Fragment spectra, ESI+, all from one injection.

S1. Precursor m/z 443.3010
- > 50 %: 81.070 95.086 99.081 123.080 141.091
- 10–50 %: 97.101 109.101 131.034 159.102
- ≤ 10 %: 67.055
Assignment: The ion is C24H43O7+. Retention time: 412 s.
Assigned peaks: 67.055: C5H7+ | 81.070: C6H9+ | 95.086: C7H11+ | 97.101: C7H13+ | 99.081: C6H11O+ | 109.101: C8H13+ | 123.080: C8H11O+ | 131.034: C5H7O4+ | 141.091: C8H13O2+ | 159.102: C8H15O3+

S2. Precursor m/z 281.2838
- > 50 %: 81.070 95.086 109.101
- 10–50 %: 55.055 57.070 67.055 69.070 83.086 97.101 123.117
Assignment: The ion is C19H37O+. Retention time: 409 s.
Assigned peaks: 55.055: C4H7+ | 57.070: C4H9+ | 67.055: C5H7+ | 69.070: C5H9+ | 81.070: C6H9+ | 83.086: C6H11+ | 95.086: C7H11+ | 97.101: C7H13+ | 109.101: C8H13+

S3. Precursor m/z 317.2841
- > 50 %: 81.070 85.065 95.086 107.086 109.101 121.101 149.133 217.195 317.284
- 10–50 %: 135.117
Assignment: The ion is C22H37O+. Retention time: 411 s.
Assigned peaks: 81.070: C6H9+ | 85.065: C5H9O+ | 95.086: C7H11+ | 107.086: C8H11+ | 109.101: C8H13+ | 149.133: C11H17+ | 217.195: C16H25+ | 317.284: C22H37O+ precursor

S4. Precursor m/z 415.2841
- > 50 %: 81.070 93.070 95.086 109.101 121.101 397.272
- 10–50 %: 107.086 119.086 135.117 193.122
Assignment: Formula only (level 4): ion C26H39O4+; adduct uncertain. Retention time: 415 s.
Assigned peaks: 81.070: C6H9+ | 93.070: C7H9+ | 95.086: C7H11+ | 107.086: C8H11+ | 109.101: C8H13+ | 119.086: C9H11+ | 193.122: C12H17O2+

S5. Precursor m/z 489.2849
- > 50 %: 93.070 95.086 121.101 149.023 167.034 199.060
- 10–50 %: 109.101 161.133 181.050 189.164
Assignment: The ion is C28H41O7+. Retention time: 408 s.
Assigned peaks: 93.070: C7H9+ | 95.086: C7H11+ | 109.101: C8H13+ | 149.023: C8H5O3+ | 161.133: C12H17+ | 167.034: C8H7O4+ | 181.050: C9H9O4+ | 189.164: C14H21+ | 199.060: C9H11O5+

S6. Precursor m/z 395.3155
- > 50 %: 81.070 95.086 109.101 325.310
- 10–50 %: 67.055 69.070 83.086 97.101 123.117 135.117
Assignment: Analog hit: MG 18:1 | [M+H-H2O]+ | delta +56.0262 | +C3H4O. Ion formula C24H43O4+. The formula is firmer than the structure. Retention time: 416 s.
Assigned peaks: 67.055: C5H7+ | 69.070: C5H9+ | 81.070: C6H9+ | 83.086: C6H11+ | 95.086: C7H11+ | 97.101: C7H13+ | 109.101: C8H13+

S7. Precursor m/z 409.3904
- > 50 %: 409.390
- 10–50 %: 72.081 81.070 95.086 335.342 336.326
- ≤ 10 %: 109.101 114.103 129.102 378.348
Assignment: C24H49N4O+; most likely C24H48N4O as [M+H]+. No structure assigned. Retention time: 411 s.
Assigned peaks: 72.081: C4H10N+ | 81.070: C6H9+ | 95.086: C7H11+ | 109.101: C8H13+ | 114.103: C5H12N3+ | 129.102: C6H13N2O+ | 335.342: C22H43N2+ loss of C2H6N2O | 336.326: C22H42NO+ loss of C2H7N3 | 378.348: C23H44N3O+ loss of CH5N | 409.390: C24H49N4O+ precursor

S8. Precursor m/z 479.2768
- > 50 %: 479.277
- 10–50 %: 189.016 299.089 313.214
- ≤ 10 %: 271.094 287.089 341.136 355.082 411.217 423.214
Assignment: The ion is C28H40NaO5+. This ion alone may not settle the call. Retention time: 410 s.
Assigned peaks: 189.016: C8H6NaO4+ | 271.094: C14H16NaO4+ | 287.089: C14H16NaO5+ | 299.089: C15H16NaO5+ | 313.214: C19H30NaO2+ | 341.136: C18H22NaO5+ | 423.214: C24H32NaO5+ loss of C4H8 | 479.277: C28H40NaO5+ precursor

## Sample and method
Source given for the study: environmental samples
Acquired on: Q Exactive
Preparation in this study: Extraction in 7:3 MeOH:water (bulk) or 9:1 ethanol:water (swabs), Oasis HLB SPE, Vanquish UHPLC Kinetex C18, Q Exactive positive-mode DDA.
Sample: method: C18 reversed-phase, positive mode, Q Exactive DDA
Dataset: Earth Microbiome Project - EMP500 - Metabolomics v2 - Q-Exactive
